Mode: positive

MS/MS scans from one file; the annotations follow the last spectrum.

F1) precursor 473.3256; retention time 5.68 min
80.9481 53
81.0701 70 C6H9+
95.0856 191 C7H11+
107.0855 134 C8H11+
109.1013 112 C8H13+
119.0857 70 C9H11+
121.1012 196 C9H13+
133.1014 58 C10H13+
135.1169 125 C10H15+
145.1010 62 C11H13+
147.1164 58 C11H15+
149.1327 209 C11H17+
157.1014 111 C12H13+
159.1171 130 C12H15+
163.1479 48 C12H19+
173.1329 110 C13H17+
177.1639 999 C13H21+
183.1171 57 C14H15+
185.1325 49 C14H17+
189.1635 90 C14H21+
191.1793 51 C14H23+
203.1799 80 C15H23+
215.1437 58 C15H19O+
219.1381 95 C14H19O2+
243.1385 57 C16H19O2+
261.1483 101 C16H21O3+
279.1578 54
455.3154 107 C29H43O4+ loss of H2O
F2) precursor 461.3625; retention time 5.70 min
81.0702 361 C6H9+
93.0700 294 C7H9+
95.0856 760 C7H11+
97.0649 545 C6H9O+
107.0855 548 C8H11+
109.1013 480 C8H13+
119.0857 999 C9H11+
121.1012 566 C9H13+
133.1012 520 C10H13+
135.1167 382 C10H15+
145.1013 306 C11H13+
147.1169 512 C11H15+
149.1323 333 C11H17+
159.1170 578 C12H15+
161.1326 547 C12H17+
173.1328 541 C13H17+
175.1485 713 C13H19+
177.1640 759 C13H21+
187.1483 417 C14H19+
189.1639 547 C14H21+
193.1588 287
201.1637 320 C15H21+
217.1590 293 C15H21O+
231.1752 294
367.2997 746
407.3300 339 C29H43O+ loss of 3 H2O
425.3427 470 C29H45O2+ loss of 2 H2O
443.3535 345 C29H47O3+ loss of H2O
F3) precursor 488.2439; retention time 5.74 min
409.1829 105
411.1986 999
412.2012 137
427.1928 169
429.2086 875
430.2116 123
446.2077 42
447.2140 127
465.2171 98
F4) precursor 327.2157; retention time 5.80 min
67.0545 59 C5H7+
69.0701 65 C5H9+
74.0603 45
81.0699 107 C6H9+
83.0860 59 C6H11+
93.0700 51 C7H9+
95.0858 71 C7H11+
98.9845 53
109.1015 45 C8H13+
121.1016 60 C9H13+
123.1169 61 C9H15+
135.1173 58 C10H15+
137.0598 999 C8H9O2+
161.0962 55 C11H13O+
161.1329 68 C12H17+
203.1794 65 C15H23+
231.1742 61 C16H23O+ loss of C2H8O4
249.1859 56 C16H25O2+ loss of C2H6O3
277.1801 794 C17H25O3+ loss of CH6O2
278.1837 46
295.1899 101 C17H27O4+ loss of CH4O
F5) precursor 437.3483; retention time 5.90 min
60.0561 44
67.0545 34 C5H7+
70.0654 194 C4H8N+
72.0811 15 C4H10N+
81.0700 41 C6H9+
95.0855 44 C7H11+
109.1012 14 C8H13+
112.0870 114 C5H10N3+
114.1027 35 C5H12N3+
115.0867 88 C5H11N2O+
116.0706 160 C5H10NO2+
130.0973 17 C5H12N3O+
158.0925 323 C6H12N3O2+
175.1191 163 C6H15N4O2+
377.3166 33 C23H41N2O2+ loss of CH4N2O
378.3002 75 C23H40NO3+ loss of CH5N3
420.3196 58
437.3487 999 C24H45N4O3+ precursor
F6) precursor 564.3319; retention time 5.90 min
77.0010 66
140.0683 253
146.0602 999 C9H8NO+
174.0552 480 C10H8NO2+
192.0655 972 C10H10NO3+
241.0783 53
319.1209 62
355.2628 484 C24H35O2+
497.5368 66
F7) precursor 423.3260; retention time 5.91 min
81.0700 376 C6H9+
93.0698 310 C7H9+
95.0857 896 C7H11+
105.0703 255 C8H9+
107.0857 563 C8H11+
109.1012 501 C8H13+
119.0860 533 C9H11+
121.1010 671 C9H13+
123.1170 139 C9H15+
131.0856 432 C10H11+
133.1014 348 C10H13+
135.1169 290 C10H15+
145.1011 999 C11H13+
147.1170 371 C11H15+
149.0964 124
149.1324 303 C11H17+
159.1173 426 C12H15+
161.1329 426 C12H17+
163.1480 286 C12H19+
173.1329 819 C13H17+
175.1475 491 C13H19+
177.1641 800
187.1480 601 C14H19+
189.1639 517 C14H21+
201.1637 611 C15H21+
203.1800 394 C15H23+
233.1540 135
423.3264 443 C29H43O2+ precursor
F8) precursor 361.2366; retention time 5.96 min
79.0546 40 C6H7+
81.0701 121 C6H9+
95.0857 40 C7H11+
137.0598 999 C8H9O2+
163.0751 57 C10H11O2+
361.2334 231 C22H33O4+ precursor
F9) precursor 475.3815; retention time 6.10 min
81.0702 344 C6H9+
93.0698 144 C7H9+
95.0857 999 C7H11+
105.0699 140 C8H9+
107.0856 471 C8H11+
109.1013 680 C8H13+
111.0804 326 C7H11O+
119.0858 250 C9H11+
121.1014 321 C9H13+
123.1169 366 C9H15+
133.1014 377 C10H13+
135.1169 459 C10H15+
147.1170 391 C11H15+
149.1329 360 C11H17+
151.0755 138 C9H11O2+
159.1173 232 C12H15+
161.1326 332 C12H17+
163.1489 249 C12H19+
173.1330 364 C13H17+
175.1482 524 C13H19+
176.1520 283
177.1638 391 C13H21+
189.1641 325 C14H21+
191.1799 139 C14H23+
193.1586 355 C13H21O+
194.1629 226
203.1796 141 C15H23+
219.1751 279 C15H23O+
F10) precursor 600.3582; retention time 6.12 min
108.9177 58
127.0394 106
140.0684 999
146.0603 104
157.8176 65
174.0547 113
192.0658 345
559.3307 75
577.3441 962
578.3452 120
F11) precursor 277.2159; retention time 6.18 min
57.0705 50 C4H9+
67.0547 276 C5H7+
79.0546 277 C6H7+
81.0702 272 C6H9+
83.0860 61 C6H11+
93.0700 470 C7H9+
95.0856 202 C7H11+
105.0701 51 C8H9+
107.0857 403 C8H11+
117.0701 51 C9H9+
119.0856 47 C9H11+
121.1013 999 C9H13+
131.0855 46 C10H11+
133.1018 40 C10H13+
135.1172 532 C10H15+
147.0445 47
147.1173 58 C11H15+
149.1330 168 C11H17+
163.1118 54
165.0547 64
181.1225 60
213.9231 44
259.2052 65 C18H27O+ loss of H2O
277.2164 981 C18H29O2+ precursor
F12) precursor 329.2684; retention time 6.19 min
67.0546 423 C5H7+
69.0703 168 C5H9+
71.0494 71
81.0701 999 C6H9+
83.0858 185 C6H11+
90.9768 123
93.0702 219 C7H9+
95.0856 957 C7H11+
97.1013 163 C7H13+
105.0699 73 C8H9+
107.0856 189 C8H11+
109.1013 601 C8H13+
119.0858 72 C9H11+
121.1011 252 C9H13+
123.1169 391 C9H15+
133.1016 141 C10H13+
135.1169 260 C10H15+
137.1326 166 C10H17+
145.1015 72
147.1169 177 C11H15+
161.1326 162 C12H17+
165.1276 146 C11H17O+
173.1170 147 C9H17O3+
179.1431 79 C12H19O+
243.2119 152
261.2216 336
279.2318 716 C18H31O2+ loss of CH6O2
280.2349 72

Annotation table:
F1 (473.3256): The ion is C29H45O5+. Estimated probability 1.00.
F2 (461.3625): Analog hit: Panaxatriol | CC1(C)CCCC(C)(C2CCC3(C)C2C(O)CC2C4(C)CCC(O)C(C)(C)C4C(O)CC23C)O1 | [M+H-H2O]+ | delta +1.9793 | +O -CH2. Ion formula C29H49O4+. Treat the relationship as a lead only.
F3 (488.2439): Not annotated.
F4 (327.2157): C18H31O5+; most likely C18H30O5 as [M+H]+. No structure assigned. Estimated probability 0.93.
Ranked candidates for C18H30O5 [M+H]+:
  11-(2-methoxy-3,4-dimethyl-5-oxofuran-2-yl)undecanoic acid, COC1(CCCCCCCCCCC(=O)O)OC(=O)C(C)=C1C 0.41
  COC(=O)CCCCCCCCCCC1(O)OC(=O)C(C)=C1C 0.11
  not listed 0.48
F5 (437.3483): C24H45N4O3+; most likely C24H44N4O3 as [M+H]+. No structure assigned. Class: Carboxylic acids and derivatives.
F6 (564.3319): C34H46NO6+; most likely C34H45NO6 as [M+H]+. No structure assigned. Class: Steroids and steroid derivatives. Estimated probability 0.93.
Ranked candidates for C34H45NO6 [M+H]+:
  CC(CCC(=O)O)C1CCC2C3C(=O)CC4CC(OC(=O)CC5C(=O)Nc6ccccc65)CCC4(C)C3CCC12C (in silico) 0.14
  CC(CCC(=O)O)C1CCC2C3CCC4CC(OC(=O)CC5C(=O)Nc6ccccc65)CCC4(C)C3CC(=O)C12C (in silico) 0.05
  not listed 0.81
F7 (423.3260): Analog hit: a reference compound | CC(=CCCC(C)C1CCC2(C)C3=CCC4C(C)(C)C(=O)CCC4(C)C3CCC12C)C(=O)O | [M+H-H2O]+ | delta -14.0157 | -CH2. Ion formula C29H43O2+. The link is tentative.
F8 (361.2366): The ion is C22H33O4+.
Ranked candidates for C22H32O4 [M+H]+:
  CC(=CCCC1(C)CCc2cc(O)cc(C)c2O1)CCCC(C)C(=O)O 0.10
  not listed 0.90
F9 (475.3815): The ion is C30H51O4+. Class: Prenol lipids. Estimated probability 1.00.
F10 (600.3582): Unknown.
F11 (277.2159): Lipid FA 18:3;O (C18H30O3, [M+H-H2O]+), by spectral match. Class: fatty acid.
F12 (329.2684): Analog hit: FA 18:1;O methyl ester | [M+H-H2O]+ | delta +34.0055 | +H2O2. That gives C19H37O4+. Treat the relationship as a lead only.
